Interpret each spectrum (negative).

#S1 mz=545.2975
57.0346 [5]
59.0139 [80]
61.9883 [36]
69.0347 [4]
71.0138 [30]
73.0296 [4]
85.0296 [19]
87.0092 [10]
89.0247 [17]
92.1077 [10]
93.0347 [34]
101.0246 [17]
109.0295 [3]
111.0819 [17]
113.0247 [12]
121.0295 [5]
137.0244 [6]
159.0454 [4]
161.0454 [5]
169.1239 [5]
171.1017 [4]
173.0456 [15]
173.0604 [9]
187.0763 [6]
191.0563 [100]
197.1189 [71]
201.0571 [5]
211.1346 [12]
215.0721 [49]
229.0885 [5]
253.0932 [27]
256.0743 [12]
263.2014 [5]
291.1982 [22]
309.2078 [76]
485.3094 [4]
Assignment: Composition C27H45O11-; not identified further. CE 27.5.
Fragment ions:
m/z 57.0346 C3H5O-
m/z 59.0139 C2H3O2-
m/z 69.0347 C4H5O-
m/z 71.0138 C3H3O2-
m/z 73.0296 C3H5O2-
m/z 85.0296 C4H5O2-
m/z 87.0092 C3H3O3-
m/z 89.0247 C3H5O3-
m/z 93.0347 C6H5O-
m/z 101.0246 C4H5O3-
m/z 111.0819 C7H11O-
m/z 113.0247 C5H5O3-
m/z 121.0295 C7H5O2-
m/z 137.0244 C7H5O3-
m/z 159.0454 C10H7O2-
m/z 161.0454 C6H9O5-
m/z 169.1239 C10H17O2-
m/z 173.0456 C7H9O5-
m/z 173.0604 C11H9O2-
m/z 187.0763 C12H11O2-
m/z 191.0563 C7H11O6-
m/z 197.1189 C11H17O3-
m/z 211.1346 C12H19O3-
m/z 215.0721 C13H11O3-
m/z 253.0932 C9H17O8-
m/z 256.0743 C15H12O4-•
m/z 263.2014 C17H27O2-
m/z 309.2078 C18H29O4-

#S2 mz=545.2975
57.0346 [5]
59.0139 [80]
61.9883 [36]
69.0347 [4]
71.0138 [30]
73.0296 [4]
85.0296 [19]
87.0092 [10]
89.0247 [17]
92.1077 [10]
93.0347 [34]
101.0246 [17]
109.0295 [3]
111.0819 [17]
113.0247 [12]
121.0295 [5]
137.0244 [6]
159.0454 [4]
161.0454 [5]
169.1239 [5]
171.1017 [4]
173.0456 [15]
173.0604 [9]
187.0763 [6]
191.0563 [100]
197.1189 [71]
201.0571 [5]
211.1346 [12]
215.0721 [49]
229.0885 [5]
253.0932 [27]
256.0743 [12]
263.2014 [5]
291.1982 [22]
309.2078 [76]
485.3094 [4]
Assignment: Composition C27H45O11-; not identified further. CE 27.5.
Fragment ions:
m/z 57.0346 C3H5O-
m/z 59.0139 C2H3O2-
m/z 69.0347 C4H5O-
m/z 71.0138 C3H3O2-
m/z 73.0296 C3H5O2-
m/z 85.0296 C4H5O2-
m/z 87.0092 C3H3O3-
m/z 89.0247 C3H5O3-
m/z 93.0347 C6H5O-
m/z 101.0246 C4H5O3-
m/z 111.0819 C7H11O-
m/z 113.0247 C5H5O3-
m/z 121.0295 C7H5O2-
m/z 137.0244 C7H5O3-
m/z 159.0454 C10H7O2-
m/z 161.0454 C6H9O5-
m/z 169.1239 C10H17O2-
m/z 173.0456 C7H9O5-
m/z 173.0604 C11H9O2-
m/z 187.0763 C12H11O2-
m/z 191.0563 C7H11O6-
m/z 197.1189 C11H17O3-
m/z 211.1346 C12H19O3-
m/z 215.0721 C13H11O3-
m/z 253.0932 C9H17O8-
m/z 256.0743 C15H12O4-•
m/z 263.2014 C17H27O2-
m/z 309.2078 C18H29O4-

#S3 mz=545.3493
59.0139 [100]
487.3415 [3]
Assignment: Likely formula C32H50O7 ([M-H]-, ion C32H49O7-). CE 27.5.
Fragment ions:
m/z 59.0139 C2H3O2-
Possible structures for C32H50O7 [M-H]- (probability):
Byssochlamysol, CC(=O)OC1CCC2(C)C(C1)C(=O)C(O)C1C3CC(OC(C)=O)C(C(C)C=CC(C)C(C)C)C3(C)CC(O)C12 (8%)
CC(=O)OC1CC2C(C)(C(=O)O)C(O)CCC23CC32CCC3(C)C(C(C)CC=CC(C)(C)OO)CCC3(C)C12 (5%)
CC(=O)OC(CC=C(C)C(=O)O)C(C)C1CCC2(C)C3=C(CCC12C)C(C)(CCC(=O)O)C(C(C)(C)O)CC3 (in silico) (4%)
something else (83%)

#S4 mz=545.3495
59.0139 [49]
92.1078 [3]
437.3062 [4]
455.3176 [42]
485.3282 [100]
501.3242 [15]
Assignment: Composition C32H49O7-; not identified further. CE 27.5.
Fragment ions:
m/z 59.0139 C2H3O2-
m/z 437.3062 C29H41O3-
m/z 455.3176 C29H43O4-
m/z 485.3282 C30H45O5-
m/z 501.3242 C30H45O6-

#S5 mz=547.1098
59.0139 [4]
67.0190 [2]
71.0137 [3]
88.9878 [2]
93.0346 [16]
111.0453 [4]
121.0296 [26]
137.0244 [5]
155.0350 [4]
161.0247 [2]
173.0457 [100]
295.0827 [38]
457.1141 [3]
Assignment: Formula only (level 4): C25H24O14, [M-H]-. CE 27.5.
Fragment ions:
m/z 93.0346 C6H5O-
m/z 111.0453 C6H7O2-
m/z 121.0296 C7H5O2-
m/z 137.0244 C7H5O3-
m/z 155.0350 C7H7O4-
m/z 173.0457 C7H9O5-
m/z 295.0827 C14H15O7-

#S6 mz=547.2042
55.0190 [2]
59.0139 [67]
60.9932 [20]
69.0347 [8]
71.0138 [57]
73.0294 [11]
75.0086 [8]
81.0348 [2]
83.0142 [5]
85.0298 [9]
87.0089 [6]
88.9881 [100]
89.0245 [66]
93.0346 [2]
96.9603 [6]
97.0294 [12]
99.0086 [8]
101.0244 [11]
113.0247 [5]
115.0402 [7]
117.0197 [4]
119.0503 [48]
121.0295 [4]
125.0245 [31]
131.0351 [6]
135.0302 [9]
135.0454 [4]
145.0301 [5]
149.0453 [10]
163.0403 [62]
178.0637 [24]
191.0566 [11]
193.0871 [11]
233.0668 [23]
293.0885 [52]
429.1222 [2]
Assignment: Composition C24H35O14-; not identified further. CE 27.5.
Fragment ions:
m/z 59.0139 C2H3O2-
m/z 60.9932 CHO3-
m/z 69.0347 C4H5O-
m/z 71.0138 C3H3O2-
m/z 73.0294 C3H5O2-
m/z 75.0086 C2H3O3-
m/z 83.0142 C4H3O2-
m/z 85.0298 C4H5O2-
m/z 87.0089 C3H3O3-
m/z 88.9881 C2HO4-
m/z 89.0245 C3H5O3-
m/z 97.0294 C5H5O2-
m/z 99.0086 C4H3O3-
m/z 101.0244 C4H5O3-
m/z 113.0247 C5H5O3-
m/z 115.0402 C5H7O3-
m/z 119.0503 C8H7O-
m/z 125.0245 C6H5O3-
m/z 131.0351 C5H7O4-
m/z 135.0302 C4H7O5-
m/z 145.0301 C9H5O2-
m/z 149.0453 C5H9O5-
m/z 163.0403 C9H7O3-
m/z 178.0637 C10H10O3-•
m/z 191.0566 C7H11O6-
m/z 193.0871 C11H13O3-
m/z 233.0668 C9H13O7-
m/z 293.0885 C11H17O9-

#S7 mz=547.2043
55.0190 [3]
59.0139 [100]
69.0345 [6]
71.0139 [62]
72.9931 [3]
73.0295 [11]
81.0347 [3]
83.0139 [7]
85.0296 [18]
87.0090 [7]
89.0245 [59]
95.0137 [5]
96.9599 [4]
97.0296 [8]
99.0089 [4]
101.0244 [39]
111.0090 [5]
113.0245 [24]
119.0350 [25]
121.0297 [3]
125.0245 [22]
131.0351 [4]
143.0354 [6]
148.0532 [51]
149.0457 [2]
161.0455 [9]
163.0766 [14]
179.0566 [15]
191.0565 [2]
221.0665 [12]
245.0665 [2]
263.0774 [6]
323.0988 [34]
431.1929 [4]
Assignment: Likely formula C22H32O12 ([M+CH3COO]-, ion C24H35O14-). CE 27.5.
Fragment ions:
m/z 59.0139 C2H3O2-
m/z 69.0345 C4H5O-
m/z 71.0139 C3H3O2-
m/z 73.0295 C3H5O2-
m/z 83.0139 C4H3O2-
m/z 85.0296 C4H5O2-
m/z 87.0090 C3H3O3-
m/z 89.0245 C3H5O3-
m/z 95.0137 C5H3O2-
m/z 97.0296 C5H5O2-
m/z 101.0244 C4H5O3-
m/z 111.0090 C5H3O3-
m/z 113.0245 C5H5O3-
m/z 119.0350 C4H7O4-
m/z 125.0245 C6H5O3-
m/z 131.0351 C5H7O4-
m/z 143.0354 C6H7O4-
m/z 148.0532 C9H8O2-•
m/z 161.0455 C6H9O5-
m/z 163.0766 C10H11O2-
m/z 179.0566 C6H11O6-
m/z 221.0665 C8H13O7-
m/z 263.0774 C10H15O8-
m/z 323.0988 C12H19O10-
Possible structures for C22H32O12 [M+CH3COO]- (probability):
Eugenol gentiobioside, C=CCc1ccc(OC2OC(COC3OC(CO)C(O)C(O)C3O)C(O)C(O)C2O)c(OC)c1 (49%)
something else (51%)

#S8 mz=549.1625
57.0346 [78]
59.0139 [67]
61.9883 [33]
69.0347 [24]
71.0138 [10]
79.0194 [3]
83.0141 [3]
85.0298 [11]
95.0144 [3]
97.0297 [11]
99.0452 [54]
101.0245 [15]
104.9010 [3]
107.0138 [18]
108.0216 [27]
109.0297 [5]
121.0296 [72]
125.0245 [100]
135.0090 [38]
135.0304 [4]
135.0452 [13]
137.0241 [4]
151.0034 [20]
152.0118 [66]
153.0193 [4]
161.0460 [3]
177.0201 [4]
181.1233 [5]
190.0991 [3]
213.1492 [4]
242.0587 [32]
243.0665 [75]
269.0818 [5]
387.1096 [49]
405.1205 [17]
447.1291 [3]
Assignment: Composition C26H29O13-; not identified further. CE 27.5.
Fragment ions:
m/z 57.0346 C3H5O-
m/z 59.0139 C2H3O2-
m/z 69.0347 C4H5O-
m/z 71.0138 C3H3O2-
m/z 85.0298 C4H5O2-
m/z 97.0297 C5H5O2-
m/z 99.0452 C5H7O2-
m/z 101.0245 C4H5O3-
m/z 108.0216 C6H4O2-•
m/z 109.0297 C6H5O2-
m/z 121.0296 C7H5O2-
m/z 125.0245 C6H5O3-
m/z 135.0304 C4H7O5-
m/z 135.0452 C8H7O2-
m/z 137.0241 C7H5O3-
m/z 152.0118 C7H4O4-•
m/z 177.0201 C9H5O4-
m/z 181.1233 C11H17O2-
m/z 242.0587 C14H10O4-•
m/z 243.0665 C14H11O4-
m/z 269.0818 C16H13O4-
m/z 387.1096 C20H19O8-
m/z 405.1205 C20H21O9-

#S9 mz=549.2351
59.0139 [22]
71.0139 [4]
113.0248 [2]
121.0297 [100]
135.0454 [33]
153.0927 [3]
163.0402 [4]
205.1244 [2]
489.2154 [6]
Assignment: Best ion formula, uncertain: C28H37O11-. CE 27.5.
Fragment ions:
m/z 59.0139 C2H3O2-
m/z 71.0139 C3H3O2-
m/z 121.0297 C7H5O2-
m/z 135.0454 C8H7O2-
m/z 489.2154 C26H33O9-

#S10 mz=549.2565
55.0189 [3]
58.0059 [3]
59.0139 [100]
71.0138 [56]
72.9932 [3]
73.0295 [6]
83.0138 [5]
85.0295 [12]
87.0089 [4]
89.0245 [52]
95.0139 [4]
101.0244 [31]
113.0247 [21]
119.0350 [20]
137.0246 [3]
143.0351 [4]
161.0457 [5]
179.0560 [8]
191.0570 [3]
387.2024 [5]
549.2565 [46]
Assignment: Likely formula C25H42O13 ([M-H]-, ion C25H41O13-). CE 27.5.
Fragment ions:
m/z 59.0139 C2H3O2-
m/z 71.0138 C3H3O2-
m/z 73.0295 C3H5O2-
m/z 83.0138 C4H3O2-
m/z 85.0295 C4H5O2-
m/z 89.0245 C3H5O3-
m/z 95.0139 C5H3O2-
m/z 101.0244 C4H5O3-
m/z 113.0247 C5H5O3-
m/z 119.0350 C4H7O4-
m/z 143.0351 C6H7O4-
m/z 161.0457 C6H9O5-
m/z 179.0560 C6H11O6-
m/z 387.2024 C19H31O8-
m/z 549.2565 C25H41O13- precursor

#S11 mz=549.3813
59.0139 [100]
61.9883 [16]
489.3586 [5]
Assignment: Composition C32H53O7-; not identified further. CE 27.5.
Fragment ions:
m/z 59.0139 C2H3O2-
m/z 489.3586 C30H49O5-

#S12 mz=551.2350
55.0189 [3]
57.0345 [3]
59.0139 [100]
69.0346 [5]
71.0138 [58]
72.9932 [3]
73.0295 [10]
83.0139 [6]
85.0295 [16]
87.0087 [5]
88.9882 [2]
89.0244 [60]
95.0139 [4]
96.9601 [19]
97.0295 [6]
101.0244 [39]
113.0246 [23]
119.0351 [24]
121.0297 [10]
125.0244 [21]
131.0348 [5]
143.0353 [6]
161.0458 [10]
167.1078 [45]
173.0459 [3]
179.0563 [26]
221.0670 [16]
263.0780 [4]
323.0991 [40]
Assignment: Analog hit: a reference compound | CC12CCC(C(OC3OC(COC4OCC(O)(CO)C4O)C(O)C(O)C3O)C1)C(C)(C)O2 | [M+HCOO]- | delta +42.0106 | +C2H2O. 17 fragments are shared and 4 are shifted. That gives C23H38O12 ([M+HCOO]-). The formula is firmer than the structure. CE 27.5.
Fragment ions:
m/z 55.0189 C3H3O-
m/z 57.0345 C3H5O-
m/z 59.0139 C2H3O2-
m/z 69.0346 C4H5O-
m/z 71.0138 C3H3O2-
m/z 72.9932 C2HO3-
m/z 73.0295 C3H5O2-
m/z 83.0139 C4H3O2-
m/z 85.0295 C4H5O2-
m/z 87.0087 C3H3O3-
m/z 89.0244 C3H5O3-
m/z 95.0139 C5H3O2-
m/z 97.0295 C5H5O2-
m/z 101.0244 C4H5O3-
m/z 113.0246 C5H5O3-
m/z 119.0351 C4H7O4-
m/z 125.0244 C6H5O3-
m/z 131.0348 C5H7O4-
m/z 143.0353 C6H7O4-
m/z 161.0458 C6H9O5-
m/z 173.0459 C7H9O5-

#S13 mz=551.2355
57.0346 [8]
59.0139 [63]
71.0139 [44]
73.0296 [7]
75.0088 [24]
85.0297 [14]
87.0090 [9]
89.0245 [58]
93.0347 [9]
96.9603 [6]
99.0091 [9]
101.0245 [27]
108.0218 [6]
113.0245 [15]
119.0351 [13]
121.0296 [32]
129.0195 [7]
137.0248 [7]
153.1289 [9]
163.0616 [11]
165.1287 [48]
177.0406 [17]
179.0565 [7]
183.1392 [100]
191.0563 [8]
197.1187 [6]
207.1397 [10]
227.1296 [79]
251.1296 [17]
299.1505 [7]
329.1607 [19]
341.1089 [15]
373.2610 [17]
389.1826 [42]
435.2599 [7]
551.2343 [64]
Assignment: Likely formula C24H40O14 ([M-H]-, ion C24H39O14-). CE 27.5.
Fragment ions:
m/z 57.0346 C3H5O-
m/z 59.0139 C2H3O2-
m/z 71.0139 C3H3O2-
m/z 73.0296 C3H5O2-
m/z 75.0088 C2H3O3-
m/z 85.0297 C4H5O2-
m/z 87.0090 C3H3O3-
m/z 89.0245 C3H5O3-
m/z 93.0347 C6H5O-
m/z 99.0091 C4H3O3-
m/z 101.0245 C4H5O3-
m/z 113.0245 C5H5O3-
m/z 119.0351 C4H7O4-
m/z 121.0296 C7H5O2-
m/z 129.0195 C5H5O4-
m/z 137.0248 C7H5O3-
m/z 153.1289 C10H17O-
m/z 163.0616 C6H11O5-
m/z 165.1287 C11H17O-
m/z 177.0406 C6H9O6-
m/z 179.0565 C6H11O6-
m/z 183.1392 C11H19O2-
m/z 191.0563 C7H11O6-
m/z 197.1187 C11H17O3-
m/z 207.1397 C13H19O2-
m/z 227.1296 C12H19O4-
m/z 251.1296 C14H19O4-
m/z 299.1505 C15H23O6-
m/z 329.1607 C16H25O7-
m/z 341.1089 C12H21O11-
m/z 373.2610 C20H37O6-
m/z 389.1826 C18H29O9-
m/z 435.2599 C21H39O9-
m/z 551.2343 C24H39O14- precursor

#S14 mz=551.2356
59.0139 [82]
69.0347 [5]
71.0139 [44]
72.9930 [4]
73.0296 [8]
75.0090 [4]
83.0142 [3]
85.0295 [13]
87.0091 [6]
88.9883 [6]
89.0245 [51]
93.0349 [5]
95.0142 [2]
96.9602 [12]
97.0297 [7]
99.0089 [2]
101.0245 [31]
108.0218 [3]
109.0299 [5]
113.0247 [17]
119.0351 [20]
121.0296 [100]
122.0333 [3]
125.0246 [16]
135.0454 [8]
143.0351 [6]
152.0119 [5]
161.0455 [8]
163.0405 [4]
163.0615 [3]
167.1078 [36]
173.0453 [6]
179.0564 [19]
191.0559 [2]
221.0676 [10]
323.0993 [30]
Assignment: Composition C24H39O14-; not identified further. CE 27.5.
Fragment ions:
m/z 59.0139 C2H3O2-
m/z 69.0347 C4H5O-
m/z 71.0139 C3H3O2-
m/z 72.9930 C2HO3-
m/z 73.0296 C3H5O2-
m/z 75.0090 C2H3O3-
m/z 85.0295 C4H5O2-
m/z 87.0091 C3H3O3-
m/z 88.9883 C2HO4-
m/z 89.0245 C3H5O3-
m/z 93.0349 C6H5O-
m/z 97.0297 C5H5O2-
m/z 101.0245 C4H5O3-
m/z 109.0299 C6H5O2-
m/z 113.0247 C5H5O3-
m/z 119.0351 C4H7O4-
m/z 121.0296 C7H5O2-
m/z 125.0246 C6H5O3-
m/z 135.0454 C8H7O2-
m/z 143.0351 C6H7O4-
m/z 161.0455 C6H9O5-
m/z 163.0405 C9H7O3-
m/z 167.1078 C10H15O2-
m/z 173.0453 C7H9O5-
m/z 179.0564 C6H11O6-
m/z 221.0676 C8H13O7-
m/z 323.0993 C12H19O10-

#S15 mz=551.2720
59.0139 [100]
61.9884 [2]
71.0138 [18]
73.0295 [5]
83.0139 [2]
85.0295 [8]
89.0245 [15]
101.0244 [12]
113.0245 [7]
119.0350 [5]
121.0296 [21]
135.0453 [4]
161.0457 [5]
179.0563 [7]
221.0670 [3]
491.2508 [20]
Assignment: Composition C25H43O13-; not identified further. CE 27.5.
Fragment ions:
m/z 59.0139 C2H3O2-
m/z 71.0138 C3H3O2-
m/z 73.0295 C3H5O2-
m/z 85.0295 C4H5O2-
m/z 89.0245 C3H5O3-
m/z 101.0244 C4H5O3-
m/z 113.0245 C5H5O3-
m/z 119.0350 C4H7O4-
m/z 121.0296 C7H5O2-
m/z 135.0453 C8H7O2-
m/z 161.0457 C6H9O5-
m/z 179.0563 C6H11O6-
m/z 491.2508 C23H39O11-

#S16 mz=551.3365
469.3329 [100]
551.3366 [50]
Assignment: Composition C34H47O6-; not identified further. CE 27.5.
Fragment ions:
m/z 469.3329 C30H45O4-
m/z 551.3366 C34H47O6- precursor
Possible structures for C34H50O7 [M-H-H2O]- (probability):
carbenoxolone, CC1(C(=O)O)CCC2(C)CCC3(C)C(=CC(=O)C4C5(C)CCC(OC(=O)CCC(=O)O)C(C)(C)C5CCC43C)C2C1 (11%)
something else (89%)

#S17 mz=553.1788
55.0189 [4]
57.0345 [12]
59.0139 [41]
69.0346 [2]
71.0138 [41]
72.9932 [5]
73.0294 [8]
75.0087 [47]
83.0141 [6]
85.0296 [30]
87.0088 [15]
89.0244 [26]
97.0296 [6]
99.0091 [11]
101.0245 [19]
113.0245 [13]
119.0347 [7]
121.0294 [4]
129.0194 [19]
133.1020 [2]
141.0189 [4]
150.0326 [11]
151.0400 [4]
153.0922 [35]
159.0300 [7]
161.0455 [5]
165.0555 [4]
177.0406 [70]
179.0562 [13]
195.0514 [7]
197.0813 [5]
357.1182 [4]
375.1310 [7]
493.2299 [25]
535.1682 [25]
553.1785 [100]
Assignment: Likely formula C22H34O16 ([M-H]-, ion C22H33O16-). CE 27.5.
Fragment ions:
m/z 55.0189 C3H3O-
m/z 57.0345 C3H5O-
m/z 59.0139 C2H3O2-
m/z 71.0138 C3H3O2-
m/z 72.9932 C2HO3-
m/z 73.0294 C3H5O2-
m/z 75.0087 C2H3O3-
m/z 83.0141 C4H3O2-
m/z 85.0296 C4H5O2-
m/z 87.0088 C3H3O3-
m/z 89.0244 C3H5O3-
m/z 97.0296 C5H5O2-
m/z 99.0091 C4H3O3-
m/z 101.0245 C4H5O3-
m/z 113.0245 C5H5O3-
m/z 119.0347 C4H7O4-
m/z 121.0294 C7H5O2-
m/z 129.0194 C5H5O4-
m/z 141.0189 C6H5O4-
m/z 150.0326 C8H6O3-•
m/z 151.0400 C8H7O3-
m/z 153.0922 C9H13O2-
m/z 159.0300 C6H7O5-
m/z 161.0455 C6H9O5-
m/z 165.0555 C9H9O3-
m/z 177.0406 C6H9O6-
m/z 179.0562 C6H11O6-
m/z 195.0514 C6H11O7-
m/z 197.0813 C10H13O4-
m/z 357.1182 C16H21O9-
m/z 375.1310 C16H23O10-
m/z 535.1682 C22H31O15-
m/z 553.1785 C22H33O16- precursor

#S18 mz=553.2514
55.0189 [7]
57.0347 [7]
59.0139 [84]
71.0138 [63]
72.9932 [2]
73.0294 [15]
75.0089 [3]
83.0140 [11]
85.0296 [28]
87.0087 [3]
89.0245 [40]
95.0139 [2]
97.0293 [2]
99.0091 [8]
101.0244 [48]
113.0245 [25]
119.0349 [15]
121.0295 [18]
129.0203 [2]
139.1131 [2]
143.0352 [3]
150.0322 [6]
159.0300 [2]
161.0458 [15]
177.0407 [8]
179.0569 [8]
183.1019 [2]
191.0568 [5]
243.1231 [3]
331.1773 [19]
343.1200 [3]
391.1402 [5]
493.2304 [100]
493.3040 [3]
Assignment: Likely formula C22H38O12 ([M+CH3COO]-, ion C24H41O14-). CE 27.5.
Fragment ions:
m/z 55.0189 C3H3O-
m/z 57.0347 C3H5O-
m/z 59.0139 C2H3O2-
m/z 71.0138 C3H3O2-
m/z 73.0294 C3H5O2-
m/z 83.0140 C4H3O2-
m/z 85.0296 C4H5O2-
m/z 89.0245 C3H5O3-
m/z 99.0091 C4H3O3-
m/z 101.0244 C4H5O3-
m/z 113.0245 C5H5O3-
m/z 119.0349 C4H7O4-
m/z 121.0295 C7H5O2-
m/z 161.0458 C6H9O5-
m/z 177.0407 C6H9O6-
m/z 179.0569 C6H11O6-
m/z 191.0568 C7H11O6-
m/z 331.1773 C16H27O7-
m/z 493.2304 C22H37O12-

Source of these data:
Source given for the study: Prunus persica
MS platform: Q Exactive
Data set: Reference metabolome of Prunus persica, several tissues, redundant spectra removed
